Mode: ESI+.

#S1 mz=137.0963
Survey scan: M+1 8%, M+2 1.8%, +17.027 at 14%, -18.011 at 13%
{"peak_mz": [137.0964,122.0727,122.0365,121.0651,119.0857,109.1013,109.0648,95.0857,93.0703,91.0545,81.0701,67.0544], "abundance": [100,32,4,3,7,20,1,5,1,3,4,9], "ion": ["precursor","C8H10O+•","","C8H9O+ (CH4 lost)","C9H11+ (H2O lost)","C8H13+ (CO lost)","","C7H11+ (C2H2O lost)","","C7H7+ (C2H6O lost)","C6H9+ (C3H4O lost)","C5H7+ (C4H6O lost)"]}
ID: The ion is C9H13O+. Observed at 158 s. Collision energy 30.

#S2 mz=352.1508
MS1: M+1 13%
{"peak_mz": [288.0534,208.0688,173.0709,146.0601,145.0497,133.0523,127.0392,97.0286,85.0285], "abundance": [2,2,100,9,5,9,2,3,10], "ion": ["","","C10H9N2O+ (C6H13NO5 lost)","C9H8NO+","C6H9O4+","","","","C4H5O2+"]}
ID: Ion C16H22N3O6+, likely [M+NH4]+ of C16H18N2O6; structure open. Observed at 165 s. Collision energy 30.
Possible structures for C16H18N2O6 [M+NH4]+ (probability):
Cappariloside A, N#CCc1c[nH]c2cccc(OC3OC(CO)C(O)C(O)C3O)c12 (23%)
N#CCc1c[nH]c2cc(OC3OC(CO)C(O)C(O)C3O)ccc12 (8%)
other (69%)

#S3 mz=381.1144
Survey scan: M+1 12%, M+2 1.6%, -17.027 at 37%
{"peak_mz": [346.0771,328.0665,310.0560,298.0560,282.0615,270.0609,268.0451,254.0659,250.0357,242.0661,240.0506,210.0396,208.0608,207.0293,198.0403,194.0449,182.0458,176.0343,170.0450,110.0237], "abundance": [80,100,3,4,2,9,4,47,3,3,2,5,3,2,3,12,3,3,16,5], "ion": ["C13H16NO10+ (H2O + NH3 lost)","C13H14NO9+ (2 H2O + NH3 lost)","","","","C11H12NO7+ (C2H9NO4 lost)","","C11H12NO6+ (C2H9NO5 lost)","","","","","","","","C9H8NO4+ (C4H13NO7 lost)","","","C7H8NO4+","C5H4NO2+"]}
ID: Ion C13H21N2O11+, likely [M+NH4]+ of C13H17NO11; structure open. Observed at 161 s. Collision energy 30.

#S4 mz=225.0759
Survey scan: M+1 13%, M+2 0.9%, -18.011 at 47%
{"peak_mz": [207.0654,192.0421,175.0392,147.0442,119.0494,91.0542], "abundance": [100,7,51,13,9,2], "ion": ["C11H11O4+ (H2O lost)","","C10H7O3+ (CH6O2 lost)","C9H7O2+ coumaroyl acylium","C8H7O+ (C3H6O4 lost)","C7H7+ benzyl/tropylium"]}
ID: [M+H]+, C11H12O5, COc1cc(C=CC(=O)O)cc(OC)c1O, Sinapic acid [level 2]. Class: Cinnamic acids and derivatives. Observed at 171 s. Collision energy 30.

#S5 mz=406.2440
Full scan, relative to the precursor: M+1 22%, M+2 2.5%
{"peak_mz": [388.2330,227.0807,226.0790,225.0763,209.1538,209.0708,208.0687,207.0654,191.1432,177.0445,175.0392,173.1328,153.0910,149.1325,147.1169,133.1013,121.1014,109.1013,109.0650,107.0857,85.0285,83.0492], "abundance": [16,36,17,27,52,90,57,100,48,15,27,33,21,16,17,33,18,15,21,14,16,15], "ion": ["C19H34NO7+ (H2O lost)","","","","C13H21O2+ (C6H15NO6 lost)","","","C11H11O4+ (C8H25NO4 lost)","C13H19O+","","C10H7O3+","C13H17+","C9H13O2+","C11H17+","C11H15+","C10H13+","C9H13+","C8H13+","C7H9O+","C8H11+","C4H5O2+","C5H7O+"]}
ID: Ion C19H36NO8+, likely [M+NH4]+ of C19H32O8; structure open. Observed at 173 s. Collision energy 30.

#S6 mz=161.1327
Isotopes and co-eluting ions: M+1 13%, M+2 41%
{"peak_mz": [161.1326,133.1013,121.1013,119.0857,105.0700,55.0546], "abundance": [27,12,2,100,8,5], "ion": ["precursor","C10H13+ (C2H4 lost)","","C9H11+ (C3H6 lost)","C8H9+ (C4H8 lost)","C4H7+ (C8H10 lost)"]}
ID: The ion is C12H17+. Observed at 180 s. Collision energy 30.

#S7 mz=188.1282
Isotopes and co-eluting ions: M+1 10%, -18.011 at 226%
{"peak_mz": [170.1177,170.0814,170.0603,153.0912,152.1066,146.0602,144.0811,142.1229,140.0707,135.0807,130.0653,128.0343,125.0962,124.1122,118.0655,114.0556,110.0240,107.0855,97.1013,84.0445,83.0856,79.0544], "abundance": [100,18,17,15,6,71,15,20,4,19,31,5,26,18,9,5,6,21,19,5,8,6], "ion": ["C9H16NO2+ (H2O lost)","","","C9H13O2+ (H2O + NH3 lost)","C9H14NO+ (2 H2O lost)","","","C8H16NO+ (CH2O2 lost)","C7H10NO2+ (C2H8O lost)","C9H11O+ (2 H2O + NH3 lost)","","","C8H13O+ (CH5NO2 lost)","C8H14N+ (CH2O2 + H2O lost)","C8H8N+ (CH10O3 lost)","C5H8NO2+ (C4H10O lost)","","C8H11+ (CH7NO3 lost)","C7H13+ (C2H5NO3 lost)","C4H6NO+ (C5H12O2 lost)","C6H11+ (C3H7NO3 lost)","C6H7+ (C3H11NO3 lost)"]}
ID: Ion C9H18NO3+, likely [M+H]+ of C9H17NO3; structure open. Observed at 162 s. Collision energy 30.

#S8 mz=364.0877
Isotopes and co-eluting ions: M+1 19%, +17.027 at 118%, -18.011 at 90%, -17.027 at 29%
{"peak_mz": [347.0608,346.0772,333.0455,329.0481,328.0667,315.0349,298.0560,297.0249,254.0662,194.0452,185.1171,177.0394,171.0289,170.0452,167.1069,157.0131,149.0958,141.0184,139.0029,121.1009,110.0238,95.0128], "abundance": [23,12,100,3,35,44,2,3,24,10,4,16,49,8,13,4,4,7,5,3,5,6], "ion": ["C13H15O11+ (NH3 lost)","C13H16NO10+ (H2O lost)","C12H13O11+ (CH5N lost)","","C13H14NO9+ (2 H2O lost)","C12H11O10+ (CH7NO lost)","","","C11H12NO6+ (C2H6O5 lost)","C9H8NO4+ (C4H10O7 lost)","","C6H9O6+ (C7H9NO5 lost)","C7H7O5+ (C6H11NO6 lost)","C7H8NO4+ (C6H10O7 lost)","C10H15O2+ (C3H3NO9 lost)","","","C6H5O4+","","","C5H4NO2+","C5H3O2+"]}
ID: Tentative composition C13H18NO11+. Observed at 165 s. Collision energy 30.

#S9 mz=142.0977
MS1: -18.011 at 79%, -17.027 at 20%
{"peak_mz": [142.0975,125.0712,114.0916,97.1015,97.0765,96.0811,86.0603,84.0811,83.0858,77.9516,70.0653,69.0341,52.0543], "abundance": [60,100,4,4,9,3,40,4,3,2,5,3,2], "ion": ["precursor","C6H9N2O+ (NH3 lost)","","","C5H9N2+ (CH3NO lost)","","C4H8NO+ (C2H4N2 lost)","","","","C4H8N+ (C2H4N2O lost)","",""]}
ID: The ion is C6H12N3O+. Observed at 172 s. Collision energy 30.

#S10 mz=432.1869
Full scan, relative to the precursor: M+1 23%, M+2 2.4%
{"peak_mz": [225.0759,207.0654,175.0390,135.0806,119.0858], "abundance": [52,100,18,2,5], "ion": ["C11H13O5+","C11H11O4+","C10H7O3+","","C9H11+"]}
ID: Ion C19H30NO10+, likely [M+NH4]+ of C19H26O10; structure open. Observed at 171 s. Collision energy 30.
Possible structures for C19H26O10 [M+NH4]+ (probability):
CCOC1OC(COC(=O)C=Cc2cc(OC)c(O)c(OC)c2)C(O)C(O)C1O (in silico) (13%)
CCOC1OC(CO)C(O)C(O)C1OC(=O)C=Cc1cc(OC)c(O)c(OC)c1 (5%)
other (82%)

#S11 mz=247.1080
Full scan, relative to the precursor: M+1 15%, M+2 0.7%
{"peak_mz": [247.1081,229.0978,211.0865,205.0974,201.1024,188.0707,187.0867,184.0761,170.0601,169.0760,160.0758,159.0918,146.0602,144.0807,132.0808,130.0653], "abundance": [6,9,2,22,71,100,13,3,8,2,2,78,15,2,6,27], "ion": ["precursor","C13H13N2O2+ (H2O lost)","C13H11N2O+ (2 H2O lost)","C11H13N2O2+ (C2H2O lost)","C12H13N2O+ (CH2O2 lost)","C11H10NO2+ (*C(Cc1c[nH]c2ccccc12)C(=O)O)","C11H11N2O+ (C2H4O2 lost)","C12H10NO+ (CH5NO2 lost)","C11H8NO+ (C2H7NO2 lost)","C11H9N2+ (C2H6O3 lost)","C10H10NO+ (C3H5NO2 lost)","C10H11N2+ tryptophan immonium","C9H8NO+ (C4H7NO2 lost)","C10H10N+ (C3H5NO3 lost)","C9H10N+ (*Cc1c[nH]c2ccccc12)","C9H8N+ indolylmethyl (quinolinium)"]}
ID: Neutral formula C13H14N2O3 ([M+H]+); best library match N-Acetyltryptophan, SMILES OC(=O)C(Cc1c[nH]c2ccccc12)N=C(C)O. Observed at 160 s. Collision energy 30.

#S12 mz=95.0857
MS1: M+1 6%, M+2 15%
{"peak_mz": [95.0856,93.0700,91.0544,80.0623,67.0544,65.0388,55.0546], "abundance": [100,13,2,2,76,3,23], "ion": ["precursor","","","","C5H7+ (C2H4 lost)","","C4H7+ (C3H4 lost)"]}
ID: The ion is C7H11+. Observed at 179 s. Collision energy 30.

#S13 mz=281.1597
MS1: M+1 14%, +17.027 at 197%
{"peak_mz": [246.0693,184.0690,127.0395,120.0447,119.1068,95.0854,85.0286,83.0857,76.8889,69.0700,63.0444,60.8966,57.0702], "abundance": [8,22,6,17,100,5,26,10,4,6,64,5,90], "ion": ["","","C6H7O3+ (C6H18O4 lost)","","C6H15O2+ (C6H10O5 lost)","C7H11+ (C5H14O7 lost)","C4H5O2+ (C8H20O5 lost)","C6H11+ (C6H14O7 lost)","","C5H9+","C2H7O2+","","C4H9+"]}
ID: Ion C12H25O7+, likely [M+H]+ of C12H24O7; structure open. Observed at 171 s. Collision energy 30.
Possible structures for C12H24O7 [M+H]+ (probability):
2-(2-butoxyethoxy)-6-(hydroxymethyl)oxane-3,4,5-triol, CCCCOCCOC1OC(CO)C(O)C(O)C1O (in silico) (22%)
other (78%)

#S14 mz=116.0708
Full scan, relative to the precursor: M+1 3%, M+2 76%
{"peak_mz": [116.0707,98.0602,70.0653,55.0183], "abundance": [39,8,100,2], "ion": ["precursor","C5H8NO+ (H2O lost)","C4H8N+ (CH2O2 lost)",""]}
ID: The ion is C5H10NO2+. Likely class: Carboxylic acids and derivatives. May be an in-source fragment. Observed at 155 s. Collision energy 30.

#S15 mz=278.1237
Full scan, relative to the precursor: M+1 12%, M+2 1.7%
{"peak_mz": [81.0336], "abundance": [100], "ion": ["C5H5O+ (C6H15NO6 lost)"]}
ID: Ion C11H20NO7+, likely [M+NH4]+ of C11H16O7; structure open. Likely class: Organooxygen compounds. Observed at 160 s. Collision energy 30.
Possible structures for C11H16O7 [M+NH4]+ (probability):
2-(furan-2-ylmethoxy)-6-(hydroxymethyl)oxane-3,4,5-triol, OCC1OC(OCc2ccco2)C(O)C(O)C1O (in silico) (19%)
beta-Furfuryl-beta-glucoside, OCC1OC(OCc2ccoc2)C(O)C(O)C1O (6%)
other (75%)

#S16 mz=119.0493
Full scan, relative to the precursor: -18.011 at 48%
{"peak_mz": [119.0493,91.0544,89.0386,87.0998,65.0389,57.0701], "abundance": [83,100,6,5,10,4], "ion": ["precursor","C7H7+ (CO lost)","C7H5+ (CH2O lost)","","C5H5+ (C3H2O lost)",""]}
ID: The ion is C8H7O+. Observed at 170 s. Collision energy 30.

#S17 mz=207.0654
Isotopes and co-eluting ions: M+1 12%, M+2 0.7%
{"peak_mz": [207.0653,192.0418,179.0703,175.0391,157.0397,147.0441,119.0492,91.0543], "abundance": [75,15,4,100,5,43,36,10], "ion": ["precursor","C10H8O4+•","","C10H7O3+ (CH4O lost)","","C9H7O2+ (C2H4O2 lost)","C8H7O+ (C3H4O3 lost)","C7H7+ (C4H4O4 lost)"]}
ID: The ion is C11H11O4+. May be an in-source fragment. Observed at 172 s. Collision energy 30.

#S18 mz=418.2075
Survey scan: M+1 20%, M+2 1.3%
{"peak_mz": [239.1279,221.1173,203.1067,193.1227,165.0548,161.0962,139.0755,137.0963,91.0755,85.0285], "abundance": [100,40,17,3,3,8,9,3,3,6], "ion": ["C13H19O4+ (C6H13NO5 lost)","C13H17O3+ (C6H15NO6 lost)","C13H15O2+","","","C11H13O+","C8H11O2+","","","C4H5O2+"]}
ID: Ion C19H32NO9+, likely [M+NH4]+ of C19H28O9; structure open. Observed at 164 s. Collision energy 30.
Possible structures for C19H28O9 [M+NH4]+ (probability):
CC(=O)C=CC12OC1(C)C(=O)C(OC1OC(CO)C(O)C(O)C1O)CC2(C)C (21%)
Hexose +, CC1=CC(=O)CC(C)(C)C1(O)C=CC(=O)COC1OC(CO)C(O)C(O)C1O (8%)
CC(=O)C=CC12OC1(C)C(OC1OC(CO)C(O)C(O)C1O)C(=O)CC2(C)C (in silico) (6%)
other (65%)

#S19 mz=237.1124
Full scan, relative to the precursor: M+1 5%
{"peak_mz": [237.1121,219.1018,209.1175,195.1019,191.1067,181.0493,179.0708,177.0912,167.1068,159.0807,153.0911,153.0545,149.0961,135.0806,125.0961,125.0599,111.0441,85.0285,83.0493], "abundance": [24,39,39,14,18,8,9,56,3,9,32,13,5,39,4,32,10,100,17], "ion": ["precursor","C13H15O3+ (H2O lost)","C12H17O3+ (CO lost)","C11H15O3+ (C2H2O lost)","C12H15O2+ (CH2O2 lost)","C9H9O4+ (C4H8 lost)","C10H11O3+ (C3H6O lost)","C11H13O2+ (C2H4O2 lost)","","C11H11O+ (C2H6O3 lost)","C9H13O2+ (C4H4O2 lost)","C8H9O3+ (C5H8O lost)","C10H13O+ (C3H4O3 lost)","C9H11O+ (C4H6O3 lost)","","C7H9O2+ (C6H8O2 lost)","C6H7O2+ (C7H10O2 lost)","C4H5O2+ (C9H12O2 lost)","C5H7O+ (C8H10O3 lost)"]}
ID: Ion C13H17O4+, likely [M+H]+ of C13H16O4; structure open. Observed at 155 s. Collision energy 30.
Possible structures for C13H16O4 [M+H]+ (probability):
CC1(C)CC(=O)C2=C(C1)OC1OC(=O)CC21C (8%)
CC1(C)CC(=O)C2=C(C1)OC1(C)OC(=O)CC21 (5%)
other (87%)

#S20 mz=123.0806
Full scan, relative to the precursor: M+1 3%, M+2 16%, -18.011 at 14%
{"peak_mz": [123.0806,108.0575,105.0699,96.0448,95.0857,95.0495,93.0699,81.0700,80.0495,79.0544,67.0545,55.0546], "abundance": [100,8,5,2,69,9,10,19,5,5,38,7], "ion": ["precursor","C7H8O+•","C8H9+ (H2O lost)","","C7H11+ (CO lost)","C6H7O+ (C2H4 lost)","C7H9+ (CH2O lost)","C6H9+ (C2H2O lost)","","C6H7+ (C2H4O lost)","C5H7+ (C3H4O lost)","C4H7+ (C4H4O lost)"]}
ID: The ion is C8H11O+. Observed at 177 s. Collision energy 30.

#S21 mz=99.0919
{"peak_mz": [99.0918,82.0653,71.0605,69.0337], "abundance": [100,1,6,1], "ion": ["precursor","C5H8N+ (NH3 lost)","C3H7N2+ (C2H4 lost)",""]}
ID: The ion is C5H11N2+. Observed at 171 s. Collision energy 30.

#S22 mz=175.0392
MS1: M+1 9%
{"peak_mz": [175.0391,157.0397,147.0441,145.0286,129.0338,119.0492,91.0543,89.0386], "abundance": [37,12,63,5,3,100,84,3], "ion": ["precursor","","C9H7O2+ (CO lost)","C9H5O2+ (CH2O lost)","","C8H7O+ (C2O2 lost)","C7H7+ (C3O3 lost)",""]}
ID: The ion is C10H7O3+. May be an in-source fragment. Observed at 173 s. Collision energy 30.

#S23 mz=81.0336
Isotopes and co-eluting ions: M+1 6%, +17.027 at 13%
{"peak_mz": [81.0336,79.0543,53.0390,51.0234], "abundance": [100,5,86,3], "ion": ["precursor","","C4H5+ (CO lost)",""]}
ID: The ion is C5H5O+. Observed at 158 s. Collision energy 30.

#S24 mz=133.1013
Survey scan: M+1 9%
{"peak_mz": [133.1013,131.0854,118.0778,117.0701,115.0543,105.0701,93.0698,91.0544,79.0542,74.0234], "abundance": [100,3,2,1,1,21,2,6,2,1], "ion": ["precursor","","C9H10+•","C9H9+ (CH4 lost)","","C8H9+ (C2H4 lost)","C7H9+ (C3H4 lost)","C7H7+ (C3H6 lost)","C6H7+ (C4H6 lost)",""]}
ID: The ion is C10H13+. Observed at 155 s. Collision energy 30.

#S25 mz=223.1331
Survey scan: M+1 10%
{"peak_mz": [223.1330,205.1225,187.1121,177.1276,175.1119,163.1118,163.0758,161.0962,159.1169,149.0963,149.0599,147.0806,137.0962,135.1170,121.1011,121.0649,109.0649,107.0857,93.0699,87.0442,83.0492,69.0337], "abundance": [64,28,13,28,5,18,9,5,13,15,11,5,100,6,6,40,30,5,5,36,5,8], "ion": ["precursor","C13H17O2+ (H2O lost)","C13H15O+ (2 H2O lost)","C12H17O+ (CH2O2 lost)","","C11H15O+ (C2H4O2 lost)","C10H11O2+ (C3H8O lost)","C11H13O+ (C2H6O2 lost)","","C10H13O+ (C3H6O2 lost)","C9H9O2+ (C4H10O lost)","C10H11O+ (C3H8O2 lost)","C9H13O+ (C4H6O2 lost)","C10H15+ (C3H4O3 lost)","C9H13+ (C4H6O3 lost)","C8H9O+ (C5H10O2 lost)","C7H9O+ (C6H10O2 lost)","C8H11+ (C5H8O3 lost)","C7H9+ (C6H10O3 lost)","","C5H7O+ (C8H12O2 lost)","C4H5O+ (C9H14O2 lost)"]}
ID: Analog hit: 2-(6-hydroxy-6-methyloctyl)-2H-furan-5-one | CCC(C)(O)CCCCCC1C=CC(=O)O1 | [M+H-H2O]+ | delta +13.9793 | +O -H2. Ion formula C13H19O3+. The formula is firmer than the structure. Observed at 163 s. Collision energy 30.

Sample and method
Organism: Arabidopsis thaliana
Mass spectrometer: Thermo Q Exactive HF hybrid Orbitrap
Method: HILIC amide, positive mode
Material: plant tissue
Project: Arabidopsis Nit1 knockout metabolomics
Repository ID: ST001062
